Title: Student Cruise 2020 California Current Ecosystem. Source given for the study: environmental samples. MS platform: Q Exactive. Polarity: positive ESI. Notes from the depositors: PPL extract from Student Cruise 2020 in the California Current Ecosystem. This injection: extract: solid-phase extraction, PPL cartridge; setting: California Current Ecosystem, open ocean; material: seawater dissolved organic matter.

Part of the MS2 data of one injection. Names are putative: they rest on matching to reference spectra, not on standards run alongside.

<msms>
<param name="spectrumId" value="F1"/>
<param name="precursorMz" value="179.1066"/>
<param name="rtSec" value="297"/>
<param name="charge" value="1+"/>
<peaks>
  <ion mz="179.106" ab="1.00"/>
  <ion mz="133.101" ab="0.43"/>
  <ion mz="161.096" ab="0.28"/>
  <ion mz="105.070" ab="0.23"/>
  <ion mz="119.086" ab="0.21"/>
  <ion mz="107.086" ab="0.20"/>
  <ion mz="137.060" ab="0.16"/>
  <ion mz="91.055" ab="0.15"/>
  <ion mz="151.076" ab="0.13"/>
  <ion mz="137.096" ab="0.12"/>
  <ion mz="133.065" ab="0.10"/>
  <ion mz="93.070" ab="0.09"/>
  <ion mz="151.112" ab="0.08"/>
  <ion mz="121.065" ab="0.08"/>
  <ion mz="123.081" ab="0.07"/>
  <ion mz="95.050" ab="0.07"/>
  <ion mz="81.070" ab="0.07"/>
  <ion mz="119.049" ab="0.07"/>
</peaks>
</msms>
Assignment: Composition C11H15O2+; not identified further.
Peak assignments: 179.106 = C11H15O2+ (precursor); 161.096 = C11H13O+ loss of H2O; 151.112 = C10H15O+ loss of CO; 151.076 = C9H11O2+ loss of C2H4; 137.096 = C9H13O+ loss of C2H2O; 137.060 = C8H9O2+ loss of C3H6; 133.101 = C10H13+ loss of CH2O2; 133.065 = C9H9O+ loss of C2H6O; 123.081 = C8H11O+ loss of C3H4O; 121.065 = C8H9O+ loss of C3H6O; 119.086 = C9H11+ loss of C2H4O2; 119.049 = C8H7O+ loss of C3H8O; 107.086 = C8H11+ loss of C3H4O2; 105.070 = C8H9+ loss of C3H6O2; 95.050 = C6H7O+ loss of C5H8O; 93.070 = C7H9+ loss of C4H6O2; 91.055 = C7H7+ loss of C4H8O2; 81.070 = C6H9+ loss of C5H6O2

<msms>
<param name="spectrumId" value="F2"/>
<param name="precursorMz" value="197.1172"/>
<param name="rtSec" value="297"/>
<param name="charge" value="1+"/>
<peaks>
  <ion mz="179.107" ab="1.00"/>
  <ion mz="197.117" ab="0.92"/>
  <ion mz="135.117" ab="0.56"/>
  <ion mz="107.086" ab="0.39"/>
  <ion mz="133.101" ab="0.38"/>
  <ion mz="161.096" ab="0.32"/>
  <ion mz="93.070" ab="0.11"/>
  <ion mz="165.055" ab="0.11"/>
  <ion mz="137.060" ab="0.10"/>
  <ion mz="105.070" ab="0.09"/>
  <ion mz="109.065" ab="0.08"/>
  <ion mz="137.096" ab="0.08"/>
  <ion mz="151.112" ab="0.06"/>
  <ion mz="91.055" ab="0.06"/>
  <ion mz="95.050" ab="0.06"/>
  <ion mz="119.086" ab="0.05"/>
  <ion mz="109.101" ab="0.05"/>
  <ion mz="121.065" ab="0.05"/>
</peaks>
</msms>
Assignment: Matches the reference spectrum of Loliolide. Formula C11H16O3, ion [M+H]+, structure CC1(C)CC(O)CC2(C)OC(=O)C=C12. Isomers are not excluded. Class: Organoheterocyclic compounds > Benzofurans.
Peak assignments: 197.117 = C11H17O3+ (precursor); 179.107 = C11H15O2+ loss of H2O; 161.096 = C11H13O+ loss of 2 H2O; 151.112 = C10H15O+ loss of CH2O2; 137.096 = C9H13O+ loss of C2H4O2; 137.060 = C8H9O2+ loss of C3H8O; 135.117 = C10H15+ loss of CH2O3; 133.101 = C10H13+ loss of CH2O2 + H2O; 121.065 = C8H9O+ loss of C3H8O2; 119.086 = C9H11+ loss of C2H6O3; 109.101 = C8H13+ loss of C3H4O3; 109.065 = C7H9O+ loss of C4H8O2; 107.086 = C8H11+ loss of C3H6O3; 105.070 = C8H9+ loss of C3H8O3; 95.050 = C6H7O+; 93.070 = C7H9+; 91.055 = C7H7+

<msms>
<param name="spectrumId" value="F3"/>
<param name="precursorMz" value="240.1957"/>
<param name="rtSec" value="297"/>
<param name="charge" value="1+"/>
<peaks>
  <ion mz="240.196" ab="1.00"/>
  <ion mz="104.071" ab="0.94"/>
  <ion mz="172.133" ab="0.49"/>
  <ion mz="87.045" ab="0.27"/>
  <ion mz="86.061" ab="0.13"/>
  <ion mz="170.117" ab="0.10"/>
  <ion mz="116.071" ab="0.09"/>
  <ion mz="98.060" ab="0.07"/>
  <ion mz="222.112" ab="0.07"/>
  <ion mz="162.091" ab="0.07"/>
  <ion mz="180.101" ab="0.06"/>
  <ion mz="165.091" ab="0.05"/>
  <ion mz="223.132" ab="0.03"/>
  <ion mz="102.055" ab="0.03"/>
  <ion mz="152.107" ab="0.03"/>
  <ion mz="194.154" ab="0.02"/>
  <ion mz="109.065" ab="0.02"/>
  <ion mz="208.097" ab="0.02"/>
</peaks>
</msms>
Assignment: C14H26NO2+; most likely C14H25NO2 as [M+H]+. No structure assigned.
Structure candidates for C14H25NO2 [M+H]+, most likely first: CC(C)=CCN(CC=C(C)C)CCCC(=O)O (in silico), p=11%; something else, p=89%
Peak assignments: 240.196 = C14H26NO2+ (precursor); 172.133 = C9H18NO2+ loss of C5H8; 170.117 = C9H16NO2+ loss of C5H10; 116.071 = C5H10NO2+; 104.071 = C4H10NO2+; 98.060 = C5H8NO+; 87.045 = C4H7O2+; 86.061 = C4H8NO+

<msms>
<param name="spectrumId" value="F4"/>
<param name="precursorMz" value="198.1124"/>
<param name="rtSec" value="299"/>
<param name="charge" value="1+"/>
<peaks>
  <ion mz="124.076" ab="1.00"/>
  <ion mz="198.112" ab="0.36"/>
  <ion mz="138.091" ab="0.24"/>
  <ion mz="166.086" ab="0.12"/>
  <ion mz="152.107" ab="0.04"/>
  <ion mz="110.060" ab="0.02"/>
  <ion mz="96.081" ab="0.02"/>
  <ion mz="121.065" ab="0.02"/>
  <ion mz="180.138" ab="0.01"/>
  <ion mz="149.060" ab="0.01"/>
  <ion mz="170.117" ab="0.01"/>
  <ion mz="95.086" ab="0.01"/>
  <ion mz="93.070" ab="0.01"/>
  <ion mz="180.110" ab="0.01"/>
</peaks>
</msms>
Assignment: C10H16NO3+; most likely C10H15NO3 as [M+H]+. No structure assigned.
Peak assignments: 198.112 = C10H16NO3+ (precursor); 166.086 = C9H12NO2+ loss of CH4O; 138.091 = C8H12NO+ loss of C2H4O2; 124.076 = C7H10NO+ loss of C3H6O2

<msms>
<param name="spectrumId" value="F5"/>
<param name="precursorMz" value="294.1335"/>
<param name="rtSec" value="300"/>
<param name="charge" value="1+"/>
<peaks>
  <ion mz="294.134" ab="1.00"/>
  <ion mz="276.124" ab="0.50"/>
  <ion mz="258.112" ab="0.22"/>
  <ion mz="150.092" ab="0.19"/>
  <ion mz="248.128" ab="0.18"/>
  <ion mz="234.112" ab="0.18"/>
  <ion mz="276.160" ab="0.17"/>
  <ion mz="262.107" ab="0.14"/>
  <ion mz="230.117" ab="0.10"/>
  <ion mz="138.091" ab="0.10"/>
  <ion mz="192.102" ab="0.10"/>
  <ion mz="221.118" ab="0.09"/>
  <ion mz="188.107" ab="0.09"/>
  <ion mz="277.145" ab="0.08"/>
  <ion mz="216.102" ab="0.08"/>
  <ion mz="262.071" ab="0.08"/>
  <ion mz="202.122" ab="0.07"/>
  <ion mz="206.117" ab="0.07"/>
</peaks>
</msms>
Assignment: Composition C15H20NO5+; not identified further.
Peak assignments: 294.134 = C15H20NO5+ (precursor); 276.124 = C15H18NO4+ loss of H2O; 221.118 = C13H17O3+ loss of C2H3NO2; 216.102 = C13H14NO2+ loss of C2H6O3; 192.102 = C11H14NO2+; 188.107 = C12H14NO+; 150.092 = C9H12NO+; 138.091 = C8H12NO+

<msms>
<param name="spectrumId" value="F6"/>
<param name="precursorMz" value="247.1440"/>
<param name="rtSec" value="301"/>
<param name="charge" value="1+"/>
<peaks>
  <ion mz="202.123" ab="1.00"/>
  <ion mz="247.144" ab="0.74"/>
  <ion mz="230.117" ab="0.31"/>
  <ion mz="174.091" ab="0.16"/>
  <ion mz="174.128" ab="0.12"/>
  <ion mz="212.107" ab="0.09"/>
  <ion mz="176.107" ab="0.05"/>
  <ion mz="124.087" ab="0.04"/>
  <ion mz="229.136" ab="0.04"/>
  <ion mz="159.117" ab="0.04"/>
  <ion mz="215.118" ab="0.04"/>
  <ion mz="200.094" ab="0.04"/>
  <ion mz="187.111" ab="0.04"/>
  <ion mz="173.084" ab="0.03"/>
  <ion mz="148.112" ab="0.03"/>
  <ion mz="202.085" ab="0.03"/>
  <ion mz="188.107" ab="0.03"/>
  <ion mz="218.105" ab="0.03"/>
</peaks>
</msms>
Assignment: Composition C14H19N2O2+; not identified further.
Peak assignments: 247.144 = C14H19N2O2+ (precursor); 230.117 = C14H16NO2+ loss of NH3; 215.118 = C13H15N2O+ loss of CH4O; 212.107 = C14H14NO+ loss of H2O + NH3; 202.123 = C13H16NO+ loss of CH3NO; 176.107 = C11H14NO+ loss of C3H5NO; 174.128 = C12H16N+ loss of C2H3NO2; 174.091 = C11H12NO+ loss of C3H7NO; 159.117 = C12H15+ loss of C2H4N2O2

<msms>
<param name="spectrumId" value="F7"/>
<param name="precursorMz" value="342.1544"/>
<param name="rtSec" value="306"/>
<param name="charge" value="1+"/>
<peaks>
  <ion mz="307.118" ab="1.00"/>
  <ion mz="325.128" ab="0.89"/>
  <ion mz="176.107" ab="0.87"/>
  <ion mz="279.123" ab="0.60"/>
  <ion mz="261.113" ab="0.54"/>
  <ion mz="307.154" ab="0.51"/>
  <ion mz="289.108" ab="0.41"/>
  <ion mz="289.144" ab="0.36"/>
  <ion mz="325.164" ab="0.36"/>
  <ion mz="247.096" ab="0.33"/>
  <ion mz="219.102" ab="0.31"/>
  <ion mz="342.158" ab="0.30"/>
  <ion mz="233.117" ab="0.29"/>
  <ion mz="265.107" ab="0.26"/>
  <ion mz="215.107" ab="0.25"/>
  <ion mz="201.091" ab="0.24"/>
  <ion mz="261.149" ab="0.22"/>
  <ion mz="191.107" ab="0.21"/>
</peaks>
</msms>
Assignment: Composition C16H24NO7+; not identified further.
Peak assignments: 342.158 = C16H24NO7+ (precursor); 325.128 = C16H21O7+ loss of NH3; 307.118 = C16H19O6+ loss of H2O + NH3; 289.108 = C16H17O5+ loss of 2 H2O + NH3; 279.123 = C15H19O5+ loss of CH5NO2; 261.113 = C15H17O4+ loss of CH7NO3; 247.096 = C14H15O4+ loss of C2H9NO3; 233.117 = C14H17O3+; 219.102 = C13H15O3+; 215.107 = C14H15O2+; 201.091 = C13H13O2+; 191.107 = C12H15O2+; 176.107 = C11H14NO+

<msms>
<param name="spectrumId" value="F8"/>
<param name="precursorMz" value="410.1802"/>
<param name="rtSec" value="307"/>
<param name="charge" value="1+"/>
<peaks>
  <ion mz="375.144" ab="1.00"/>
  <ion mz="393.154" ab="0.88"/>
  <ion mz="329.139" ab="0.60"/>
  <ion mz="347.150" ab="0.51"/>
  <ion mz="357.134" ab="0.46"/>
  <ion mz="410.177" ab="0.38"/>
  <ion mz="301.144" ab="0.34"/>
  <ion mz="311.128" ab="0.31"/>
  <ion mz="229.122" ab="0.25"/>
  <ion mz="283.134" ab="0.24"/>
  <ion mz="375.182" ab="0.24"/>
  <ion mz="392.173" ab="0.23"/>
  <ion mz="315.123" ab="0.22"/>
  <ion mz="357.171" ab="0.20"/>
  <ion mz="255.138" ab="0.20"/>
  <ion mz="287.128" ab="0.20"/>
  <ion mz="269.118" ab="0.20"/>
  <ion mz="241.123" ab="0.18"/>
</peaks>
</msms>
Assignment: C20H28NO8+; most likely C20H24O8 as [M+NH4]+. No structure assigned.
Peak assignments: 375.144 = C20H23O7+ loss of H2O + NH3; 357.134 = C20H21O6+ loss of 2 H2O + NH3; 347.150 = C19H23O6+ loss of CH5NO2; 329.139 = C19H21O5+ loss of CH7NO3; 315.123 = C18H19O5+ loss of C2H9NO3; 311.128 = C19H19O4+ loss of CH9NO4; 301.144 = C18H21O4+; 287.128 = C17H19O4+; 283.134 = C18H19O3+; 269.118 = C17H17O3+; 241.123 = C16H17O2+; 229.122 = C15H17O2+
